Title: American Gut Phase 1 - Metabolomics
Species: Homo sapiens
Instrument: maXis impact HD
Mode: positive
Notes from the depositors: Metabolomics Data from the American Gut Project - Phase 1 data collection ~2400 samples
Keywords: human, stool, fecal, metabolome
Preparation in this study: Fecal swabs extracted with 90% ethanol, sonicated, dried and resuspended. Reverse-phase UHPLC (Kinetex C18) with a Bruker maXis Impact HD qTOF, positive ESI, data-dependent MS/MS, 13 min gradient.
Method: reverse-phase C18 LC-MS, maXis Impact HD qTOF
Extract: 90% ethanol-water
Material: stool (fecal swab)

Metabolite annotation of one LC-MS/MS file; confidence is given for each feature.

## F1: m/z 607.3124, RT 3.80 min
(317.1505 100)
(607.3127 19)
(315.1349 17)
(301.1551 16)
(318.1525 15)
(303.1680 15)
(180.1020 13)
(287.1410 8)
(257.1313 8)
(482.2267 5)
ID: Ion C33H43N4O7+, likely [M+H]+ of C33H42N4O7; structure open. Class: Tetrapyrroles and derivatives.
Ranked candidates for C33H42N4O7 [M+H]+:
C=CC1=C(C)C(Cc2[nH]c(Cc3[nH]c(C=C4NC(=O)C(C)C4CC)c(C)c3CCC(=O)O)c(CC(O)C(=O)O)c2C)NC1=O (0.08)
C=CC1=C(C)C(Cc2[nH]c(Cc3[nH]c(C=C4NC(=O)C(C)C4CCO)c(C)c3CCC(=O)O)c(CCC(=O)O)c2C)NC1=O (0.04)
C=CC1=C(C)C(Cc2[nH]c(Cc3[nH]c(C=C4NC(=O)C(C)C4C(C)O)c(C)c3CCC(=O)O)c(CCC(=O)O)c2C)NC1=O (0.04)
CC=C1C(=O)NC(Cc2[nH]c(Cc3[nH]c(C=C4NC(=O)C(C)C4CC)c(C)c3CCC(=O)O)c(CCC(=O)O)c2C)C1=CO (0.03)
something else (0.81)
Fragment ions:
607.3127 = precursor
482.2267 = C26H32N3O6+
317.1505 = C17H21N2O4+
315.1349 = C17H19N2O4+
301.1551 = C17H21N2O3+
257.1313 = C20H17+
180.1020 = C10H14NO2+

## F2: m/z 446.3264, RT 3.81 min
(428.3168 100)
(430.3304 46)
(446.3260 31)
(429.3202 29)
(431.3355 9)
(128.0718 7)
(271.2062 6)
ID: The ion is C27H44NO4+. Class: Steroids and steroid derivatives.
Fragment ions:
446.3260 = precursor
428.3168 = C27H42NO3+
271.2062 = C19H27O+

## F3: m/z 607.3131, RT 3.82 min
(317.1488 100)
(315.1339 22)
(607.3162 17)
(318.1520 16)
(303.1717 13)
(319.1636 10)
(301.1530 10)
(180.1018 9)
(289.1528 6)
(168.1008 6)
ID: Ion C33H43N4O7+, likely [M+H]+ of C33H42N4O7; structure open. Class: Tetrapyrroles and derivatives.
Ranked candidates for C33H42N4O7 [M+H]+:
C=CC1=C(C)C(Cc2[nH]c(Cc3[nH]c(C=C4NC(=O)C(C)C4CC)c(C)c3CCC(=O)O)c(CC(O)C(=O)O)c2C)NC1=O (0.08)
C=CC1=C(C)C(Cc2[nH]c(Cc3[nH]c(C=C4NC(=O)C(C)C4CCO)c(C)c3CCC(=O)O)c(CCC(=O)O)c2C)NC1=O (0.04)
C=CC1=C(C)C(Cc2[nH]c(Cc3[nH]c(C=C4NC(=O)C(C)C4C(C)O)c(C)c3CCC(=O)O)c(CCC(=O)O)c2C)NC1=O (0.04)
CC=C1C(=O)NC(Cc2[nH]c(Cc3[nH]c(C=C4NC(=O)C(C)C4CC)c(C)c3CCC(=O)O)c(CCC(=O)O)c2C)C1=CO (0.03)
something else (0.81)
Fragment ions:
607.3162 = precursor
319.1636 = C17H23N2O4+
317.1488 = C17H21N2O4+
315.1339 = C17H19N2O4+
303.1717 = C20H21N3+•
301.1530 = C17H21N2O3+
180.1018 = C10H14NO2+
168.1008 = C9H14NO2+

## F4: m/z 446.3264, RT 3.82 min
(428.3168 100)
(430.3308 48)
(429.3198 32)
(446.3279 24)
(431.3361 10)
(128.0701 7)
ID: The ion is C27H44NO4+. Class: Steroids and steroid derivatives.
Fragment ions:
446.3279 = precursor
428.3168 = C27H42NO3+
128.0701 = C6H10NO2+

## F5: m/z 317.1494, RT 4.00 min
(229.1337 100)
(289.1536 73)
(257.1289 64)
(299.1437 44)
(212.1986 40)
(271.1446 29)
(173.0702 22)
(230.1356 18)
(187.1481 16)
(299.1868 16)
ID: Ion C17H21N2O4+, likely [M+H]+ of C17H20N2O4; structure open.
Fragment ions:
289.1536 = C16H21N2O3+
271.1446 = C16H19N2O2+
257.1289 = C15H17N2O2+
229.1337 = C14H17N2O+
187.1481 = C14H19+
173.0702 = C10H9N2O+

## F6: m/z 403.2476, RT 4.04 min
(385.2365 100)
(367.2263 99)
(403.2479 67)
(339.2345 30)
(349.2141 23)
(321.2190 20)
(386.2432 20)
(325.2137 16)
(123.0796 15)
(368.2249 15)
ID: The ion is C24H35O5+.
Ranked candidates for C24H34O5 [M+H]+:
Dehydrocholic acid, CC(CCC(=O)O)C1CCC2C3C(=O)CC4CC(=O)CCC4(C)C3CC(=O)C12C (0.26)
CC(CCC(=O)O)C1CCC2C3CC(=O)C4CC(=O)CCC4(C)C3CC(=O)C12C (0.06)
1,3,7-Trioxo-5beta-cholan-24-oic Acid, CC(CCC(=O)O)C1CCC2C3C(=O)CC4CC(=O)CC(=O)C4(C)C3CCC12C (0.05)
something else (0.63)
Fragment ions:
403.2479 = precursor
386.2432 = C24H34O4+•
385.2365 = C24H33O4+
367.2263 = C24H31O3+
349.2141 = C24H29O2+
123.0796 = C8H11O+

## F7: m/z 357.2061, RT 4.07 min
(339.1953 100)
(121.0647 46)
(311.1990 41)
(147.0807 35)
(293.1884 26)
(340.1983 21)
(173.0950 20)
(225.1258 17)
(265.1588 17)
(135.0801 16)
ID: The ion is C22H29O4+. Class: Steroids and steroid derivatives.
Fragment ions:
339.1953 = C22H27O3+
311.1990 = C21H27O2+
293.1884 = C21H25O+
265.1588 = C19H21O+
173.0950 = C12H13O+
147.0807 = C10H11O+
135.0801 = C9H11O+
121.0647 = C8H9O+

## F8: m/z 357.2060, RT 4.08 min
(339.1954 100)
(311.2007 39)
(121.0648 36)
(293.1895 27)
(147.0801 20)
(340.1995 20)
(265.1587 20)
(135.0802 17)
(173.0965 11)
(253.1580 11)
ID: The ion is C22H29O4+. Class: Steroids and steroid derivatives.
Fragment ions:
339.1954 = C22H27O3+
311.2007 = C21H27O2+
293.1895 = C21H25O+
265.1587 = C19H21O+
253.1580 = C18H21O+
173.0965 = C12H13O+
147.0801 = C10H11O+
135.0802 = C9H11O+
121.0648 = C8H9O+

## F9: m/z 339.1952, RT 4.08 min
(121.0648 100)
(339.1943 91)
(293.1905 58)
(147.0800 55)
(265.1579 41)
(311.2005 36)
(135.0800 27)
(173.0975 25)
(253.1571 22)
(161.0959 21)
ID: The ion is C22H27O3+. Class: Steroids and steroid derivatives. Co-elutes with F7, which gives this ion as a fragment: possibly formed in the source.
Fragment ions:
339.1943 = precursor
311.2005 = C21H27O2+
293.1905 = C21H25O+
265.1579 = C19H21O+
161.0959 = C11H13O+
147.0800 = C10H11O+
135.0800 = C9H11O+
121.0648 = C8H9O+

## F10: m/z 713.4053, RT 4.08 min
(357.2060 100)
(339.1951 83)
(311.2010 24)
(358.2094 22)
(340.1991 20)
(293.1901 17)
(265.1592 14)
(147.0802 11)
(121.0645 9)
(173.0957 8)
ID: The ion is C44H57O8+. Class: Steroids and steroid derivatives.
Fragment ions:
357.2060 = C22H29O4+
339.1951 = C22H27O3+
311.2010 = C21H27O2+
293.1901 = C21H25O+
265.1592 = C19H21O+
173.0957 = C12H13O+
147.0802 = C10H11O+
121.0645 = C8H9O+

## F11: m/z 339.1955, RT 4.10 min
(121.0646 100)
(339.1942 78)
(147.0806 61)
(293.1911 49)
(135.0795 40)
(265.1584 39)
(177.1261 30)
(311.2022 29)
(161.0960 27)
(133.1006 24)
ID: The ion is C22H27O3+. Class: Steroids and steroid derivatives.
Fragment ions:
339.1942 = precursor
265.1584 = C19H21O+
161.0960 = C11H13O+
147.0806 = C10H11O+
135.0795 = C9H11O+
133.1006 = C10H13+
121.0646 = C8H9O+

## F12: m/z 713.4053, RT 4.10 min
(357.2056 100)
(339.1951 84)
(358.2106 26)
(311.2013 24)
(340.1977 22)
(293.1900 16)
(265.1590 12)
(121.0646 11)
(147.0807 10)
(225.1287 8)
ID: The ion is C44H57O8+. Class: Steroids and steroid derivatives.
Fragment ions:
357.2056 = C22H29O4+
339.1951 = C22H27O3+
311.2013 = C21H27O2+
293.1900 = C21H25O+
265.1590 = C19H21O+
147.0807 = C10H11O+
121.0646 = C8H9O+

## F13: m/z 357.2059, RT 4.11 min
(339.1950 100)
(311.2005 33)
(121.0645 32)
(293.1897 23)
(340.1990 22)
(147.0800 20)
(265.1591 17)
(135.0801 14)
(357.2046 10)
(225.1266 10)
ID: The ion is C22H29O4+. Class: Steroids and steroid derivatives.
Fragment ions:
357.2046 = precursor
339.1950 = C22H27O3+
311.2005 = C21H27O2+
293.1897 = C21H25O+
265.1591 = C19H21O+
225.1266 = C16H17O+
147.0800 = C10H11O+
135.0801 = C9H11O+
121.0645 = C8H9O+

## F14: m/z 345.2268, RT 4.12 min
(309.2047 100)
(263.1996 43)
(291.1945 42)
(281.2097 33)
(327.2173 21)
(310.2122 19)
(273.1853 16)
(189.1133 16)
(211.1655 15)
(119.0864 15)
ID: Ion C18H33O6+, likely [M+H]+ of C18H32O6; structure open.
Fragment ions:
327.2173 = C18H31O5+
310.2122 = C18H30O4+•
309.2047 = C18H29O4+
291.1945 = C18H27O3+
281.2097 = C17H29O3+
273.1853 = C18H25O2+
263.1996 = C17H27O2+

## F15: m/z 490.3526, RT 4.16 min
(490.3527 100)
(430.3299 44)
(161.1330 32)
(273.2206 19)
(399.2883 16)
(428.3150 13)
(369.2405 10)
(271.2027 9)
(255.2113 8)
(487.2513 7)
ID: The ion is C29H48NO5+. Class: Steroids and steroid derivatives.
Ranked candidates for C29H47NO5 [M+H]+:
CC(=O)OC1CC2C3CCC4C(=O)C(O)CCC4(C)C3CCC2(C)C1C(C)C1NCC(C)CC1O (0.14)
something else (0.86)
Fragment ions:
490.3527 = precursor
430.3299 = C27H44NO3+
428.3150 = C27H42NO3+
399.2883 = C26H39O3+
273.2206 = C19H29O+
255.2113 = C19H27+
161.1330 = C12H17+

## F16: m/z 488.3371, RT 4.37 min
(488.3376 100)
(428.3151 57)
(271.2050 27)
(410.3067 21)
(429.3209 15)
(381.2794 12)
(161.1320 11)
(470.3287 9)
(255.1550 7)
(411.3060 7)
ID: Ion C29H46NO5+, likely [M+H]+ of C29H45NO5; structure open. Class: Steroids and steroid derivatives.
Fragment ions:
488.3376 = precursor
428.3151 = C27H42NO3+
410.3067 = C27H40NO2+
381.2794 = C26H37O2+
271.2050 = C19H27O+
161.1320 = C12H17+

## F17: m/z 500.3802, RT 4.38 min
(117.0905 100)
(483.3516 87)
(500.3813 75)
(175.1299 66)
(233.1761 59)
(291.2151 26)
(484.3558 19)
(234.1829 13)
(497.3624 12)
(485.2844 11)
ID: The ion is C24H54NO9+. Class: Organooxygen compounds.
Fragment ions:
500.3813 = precursor
483.3516 = C24H51O9+
233.1761 = C15H23NO+•
117.0905 = C6H13O2+

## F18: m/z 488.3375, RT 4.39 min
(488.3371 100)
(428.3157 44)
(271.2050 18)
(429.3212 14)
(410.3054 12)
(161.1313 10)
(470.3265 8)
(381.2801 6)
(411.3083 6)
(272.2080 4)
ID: Ion C29H46NO5+, likely [M+H]+ of C29H45NO5; structure open. Class: Steroids and steroid derivatives.
Fragment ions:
488.3371 = precursor
470.3265 = C29H44NO4+
428.3157 = C27H42NO3+
410.3054 = C27H40NO2+
381.2801 = C26H37O2+
271.2050 = C19H27O+
161.1313 = C12H17+

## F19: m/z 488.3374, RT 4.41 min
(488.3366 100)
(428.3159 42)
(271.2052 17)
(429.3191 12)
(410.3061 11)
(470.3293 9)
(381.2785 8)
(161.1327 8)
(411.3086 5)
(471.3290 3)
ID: Ion C29H46NO5+, likely [M+H]+ of C29H45NO5; structure open. Class: Steroids and steroid derivatives.
Fragment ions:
488.3366 = precursor
428.3159 = C27H42NO3+
410.3061 = C27H40NO2+
381.2785 = C26H37O2+
271.2052 = C19H27O+
161.1327 = C12H17+

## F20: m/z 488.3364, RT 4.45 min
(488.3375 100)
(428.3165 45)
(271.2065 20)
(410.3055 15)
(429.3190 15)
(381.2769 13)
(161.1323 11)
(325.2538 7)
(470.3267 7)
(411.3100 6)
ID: Ion C29H46NO5+, likely [M+H]+ of C29H45NO5; structure open. Class: Steroids and steroid derivatives.
Fragment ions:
488.3375 = precursor
470.3267 = C29H44NO4+
428.3165 = C27H42NO3+
410.3055 = C27H40NO2+
381.2769 = C26H37O2+
271.2065 = C19H27O+
161.1323 = C12H17+

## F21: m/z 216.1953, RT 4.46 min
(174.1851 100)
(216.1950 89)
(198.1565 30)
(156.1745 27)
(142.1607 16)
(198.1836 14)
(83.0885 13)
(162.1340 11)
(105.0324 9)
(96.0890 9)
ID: Ion C12H26NO2+, likely [M+H]+ of C12H25NO2; structure open.
Ranked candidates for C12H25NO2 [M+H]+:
CC(=O)NCCCCCCCCCCO (in silico) (0.13)
something else (0.87)
Fragment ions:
216.1950 = precursor
174.1851 = C10H24NO+
156.1745 = C10H22N+

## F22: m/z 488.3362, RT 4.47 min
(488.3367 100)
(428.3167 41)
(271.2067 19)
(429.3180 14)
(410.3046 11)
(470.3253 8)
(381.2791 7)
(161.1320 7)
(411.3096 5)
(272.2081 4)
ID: Ion C29H46NO5+, likely [M+H]+ of C29H45NO5; structure open. Class: Steroids and steroid derivatives.
Fragment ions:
488.3367 = precursor
470.3253 = C29H44NO4+
428.3167 = C27H42NO3+
410.3046 = C27H40NO2+
381.2791 = C26H37O2+
161.1320 = C12H17+

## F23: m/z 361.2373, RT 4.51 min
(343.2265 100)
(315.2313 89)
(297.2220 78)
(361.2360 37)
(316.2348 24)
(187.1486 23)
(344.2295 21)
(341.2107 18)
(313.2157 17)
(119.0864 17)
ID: Ion C22H33O4+, likely [M+H]+ of C22H32O4; structure open.
Ranked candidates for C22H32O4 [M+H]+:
CC(C(=O)O)C1CCC2C3CCC4CC5CCC4(C)C3(O5)C(=O)CC12C (0.19)
CC(C(=O)O)C1CCC2C3CCC4CC(=O)CCC4(C)C3C(=O)CC12C (0.06)
CC(C(=O)O)C1CCC2C3CCC4CC(O)CCC4(C)C3=CC(=O)C12C (0.05)
something else (0.70)
Fragment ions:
361.2360 = precursor
343.2265 = C22H31O3+
315.2313 = C21H31O2+
313.2157 = C21H29O2+
297.2220 = C21H29O+
187.1486 = C14H19+

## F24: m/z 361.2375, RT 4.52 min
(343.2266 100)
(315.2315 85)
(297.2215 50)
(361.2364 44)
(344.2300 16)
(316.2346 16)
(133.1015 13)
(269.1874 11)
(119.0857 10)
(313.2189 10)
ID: Ion C22H33O4+, likely [M+H]+ of C22H32O4; structure open.
Ranked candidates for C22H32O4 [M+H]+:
CC(C(=O)O)C1CCC2C3CCC4CC5CCC4(C)C3(O5)C(=O)CC12C (0.10)
CC(=O)C1(O)CCC2C3CC=C4CC(OC=O)CCC4(C)C3CCC21C (0.03)
CC(=O)C1(C(=O)O)CCC2C3CC=C4CC(O)CCC4(C)C3CCC21C (0.03)
something else (0.84)
Fragment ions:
361.2364 = precursor
343.2266 = C22H31O3+
315.2315 = C21H31O2+
297.2215 = C21H29O+
133.1015 = C10H13+
119.0857 = C9H11+

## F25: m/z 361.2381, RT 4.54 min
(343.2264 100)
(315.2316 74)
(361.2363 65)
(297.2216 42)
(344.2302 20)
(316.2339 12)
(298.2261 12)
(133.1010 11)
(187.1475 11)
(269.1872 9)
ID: Ion C22H33O4+, likely [M+H]+ of C22H32O4; structure open.
Ranked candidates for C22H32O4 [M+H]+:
CC(C(=O)O)C1CCC2C3CCC4CC5CCC4(C)C3(O5)C(=O)CC12C (0.10)
CC(=O)C1(O)CCC2C3CC=C4CC(OC=O)CCC4(C)C3CCC21C (0.03)
CC(=O)C1(C(=O)O)CCC2C3CC=C4CC(O)CCC4(C)C3CCC21C (0.03)
something else (0.84)
Fragment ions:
361.2363 = precursor
343.2264 = C22H31O3+
315.2316 = C21H31O2+
297.2216 = C21H29O+
187.1475 = C14H19+
133.1010 = C10H13+

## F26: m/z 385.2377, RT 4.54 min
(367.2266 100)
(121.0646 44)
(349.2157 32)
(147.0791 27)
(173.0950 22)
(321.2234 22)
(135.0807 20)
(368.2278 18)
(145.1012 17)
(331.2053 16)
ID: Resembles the [M+H-2H2O]+ spectrum of 3-alpha-7-beta-12-keto (CC(CCC(=O)O)C1CCC2C3C(O)CC4CC(O)CCC4(C)C3CC(=O)C12C, m/z 371.2581); the precursor differs by +O -H2. Ion formula C24H33O4+. The link is tentative.
Fragment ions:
367.2266 = C24H31O3+
349.2157 = C24H29O2+
331.2053 = C24H27O+
173.0950 = C12H13O+
145.1012 = C11H13+
135.0807 = C9H11O+
121.0646 = C8H9O+

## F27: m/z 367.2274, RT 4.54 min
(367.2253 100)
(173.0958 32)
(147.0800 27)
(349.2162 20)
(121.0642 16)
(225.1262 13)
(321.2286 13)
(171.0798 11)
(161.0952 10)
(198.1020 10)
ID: The ion is C24H31O3+. Class: Steroids and steroid derivatives.
Fragment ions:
367.2253 = precursor
349.2162 = C24H29O2+
225.1262 = C16H17O+
173.0958 = C12H13O+
171.0798 = C12H11O+
161.0952 = C11H13O+
147.0800 = C10H11O+
121.0642 = C8H9O+

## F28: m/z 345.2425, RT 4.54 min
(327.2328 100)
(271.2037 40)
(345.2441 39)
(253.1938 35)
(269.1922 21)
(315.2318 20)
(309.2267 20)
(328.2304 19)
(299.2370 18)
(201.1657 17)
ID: The ion is C22H33O3+.
Fragment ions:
345.2441 = precursor
327.2328 = C22H31O2+
315.2318 = C21H31O2+
299.2370 = C21H31O+
253.1938 = C19H25+

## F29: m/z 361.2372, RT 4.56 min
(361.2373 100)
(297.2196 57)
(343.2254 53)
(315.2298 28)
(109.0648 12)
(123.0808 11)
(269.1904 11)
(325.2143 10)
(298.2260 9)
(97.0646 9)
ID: Ion C22H33O4+, likely [M+H]+ of C22H32O4; structure open.
Ranked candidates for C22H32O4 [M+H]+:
CC(C(=O)O)C1CCC2C3CCC4CC5CCC4(C)C3(O5)C(=O)CC12C (0.10)
CC(=O)C1(O)CCC2C3CC=C4CC(OC=O)CCC4(C)C3CCC21C (0.03)
CC(=O)C1(C(=O)O)CCC2C3CC=C4CC(O)CCC4(C)C3CCC21C (0.03)
something else (0.84)
Fragment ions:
361.2373 = precursor
343.2254 = C22H31O3+
325.2143 = C22H29O2+
297.2196 = C21H29O+
269.1904 = C19H25O+
123.0808 = C8H11O+
109.0648 = C7H9O+
97.0646 = C6H9O+

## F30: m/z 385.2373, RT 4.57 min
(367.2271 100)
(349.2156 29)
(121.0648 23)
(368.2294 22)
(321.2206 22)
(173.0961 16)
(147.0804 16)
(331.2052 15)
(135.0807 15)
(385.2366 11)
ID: The ion is C24H33O4+.
Fragment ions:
385.2366 = precursor
367.2271 = C24H31O3+
349.2156 = C24H29O2+
331.2052 = C24H27O+
321.2206 = C23H29O+
173.0961 = C12H13O+
147.0804 = C10H11O+
135.0807 = C9H11O+
121.0648 = C8H9O+

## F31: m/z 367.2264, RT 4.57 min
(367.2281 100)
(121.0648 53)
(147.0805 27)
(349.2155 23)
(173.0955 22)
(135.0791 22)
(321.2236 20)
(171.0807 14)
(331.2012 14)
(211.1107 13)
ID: The ion is C24H31O3+. Class: Steroids and steroid derivatives.
Fragment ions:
367.2281 = precursor
349.2155 = C24H29O2+
211.1107 = C15H15O+
173.0955 = C12H13O+
171.0807 = C12H11O+
147.0805 = C10H11O+
121.0648 = C8H9O+

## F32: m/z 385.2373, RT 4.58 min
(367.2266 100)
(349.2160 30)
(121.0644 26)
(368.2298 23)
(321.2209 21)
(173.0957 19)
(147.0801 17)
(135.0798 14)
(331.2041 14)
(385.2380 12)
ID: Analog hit: 3-alpha-7-beta-12-keto | CC(CCC(=O)O)C1CCC2C3C(O)CC4CC(O)CCC4(C)C3CC(=O)C12C | [M+H-2H2O]+ | delta +13.9793 | +O -H2. That gives C24H33O4+. The formula is firmer than the structure.
Fragment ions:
385.2380 = precursor
367.2266 = C24H31O3+
349.2160 = C24H29O2+
331.2041 = C24H27O+
321.2209 = C23H29O+
173.0957 = C12H13O+
147.0801 = C10H11O+
135.0798 = C9H11O+
121.0644 = C8H9O+

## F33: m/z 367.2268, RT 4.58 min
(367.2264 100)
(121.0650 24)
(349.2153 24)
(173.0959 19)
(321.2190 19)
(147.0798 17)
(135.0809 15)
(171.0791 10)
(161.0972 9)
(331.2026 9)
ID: The ion is C24H31O3+. Class: Steroids and steroid derivatives.
Fragment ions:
367.2264 = precursor
349.2153 = C24H29O2+
173.0959 = C12H13O+
147.0798 = C10H11O+
135.0809 = C9H11O+
121.0650 = C8H9O+

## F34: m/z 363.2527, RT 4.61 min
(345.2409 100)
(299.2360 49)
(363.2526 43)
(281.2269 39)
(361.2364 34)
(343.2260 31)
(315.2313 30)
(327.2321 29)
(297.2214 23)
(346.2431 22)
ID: The ion is C22H35O4+.
Fragment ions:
363.2526 = precursor
345.2409 = C22H33O3+
327.2321 = C22H31O2+
315.2313 = C21H31O2+
299.2360 = C21H31O+
297.2214 = C21H29O+
281.2269 = C21H29+

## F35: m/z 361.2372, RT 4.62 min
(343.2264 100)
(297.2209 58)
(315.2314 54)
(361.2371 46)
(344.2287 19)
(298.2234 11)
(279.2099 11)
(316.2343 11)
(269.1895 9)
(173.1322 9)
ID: The ion is C22H33O4+.
Fragment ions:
361.2371 = precursor
343.2264 = C22H31O3+
315.2314 = C21H31O2+
297.2209 = C21H29O+
279.2099 = C21H27+
269.1895 = C19H25O+
173.1322 = C13H17+

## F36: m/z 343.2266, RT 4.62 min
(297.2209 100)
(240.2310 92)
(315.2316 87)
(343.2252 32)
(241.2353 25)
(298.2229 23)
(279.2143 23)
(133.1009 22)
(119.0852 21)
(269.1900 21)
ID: The ion is C22H31O3+.
Fragment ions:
343.2252 = precursor
315.2316 = C21H31O2+
297.2209 = C21H29O+
269.1900 = C19H25O+
133.1009 = C10H13+
119.0852 = C9H11+

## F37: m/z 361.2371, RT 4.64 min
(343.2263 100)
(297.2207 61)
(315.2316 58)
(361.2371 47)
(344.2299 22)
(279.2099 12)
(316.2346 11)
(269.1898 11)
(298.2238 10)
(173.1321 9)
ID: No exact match. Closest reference: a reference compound, C=CC1(C)CC(O)C2(CCC3C(C)(C(=O)O)CCCC3(C)C2=O)C1 ([M+H]+ 335.2217), shifted by +26.0157 (+C2H2). So [M+H]+ of C22H32O4. The formula is firmer than the structure.
Fragment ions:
361.2371 = precursor
343.2263 = C22H31O3+
315.2316 = C21H31O2+
297.2207 = C21H29O+
279.2099 = C21H27+
173.1321 = C13H17+

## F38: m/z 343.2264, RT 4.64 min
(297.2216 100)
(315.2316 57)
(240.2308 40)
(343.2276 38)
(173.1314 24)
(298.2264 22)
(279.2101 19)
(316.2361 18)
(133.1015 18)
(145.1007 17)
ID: The ion is C22H31O3+. May be an in-source fragment of F34.
Fragment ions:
343.2276 = precursor
315.2316 = C21H31O2+
297.2216 = C21H29O+
279.2101 = C21H27+
173.1314 = C13H17+
145.1007 = C11H13+
133.1015 = C10H13+
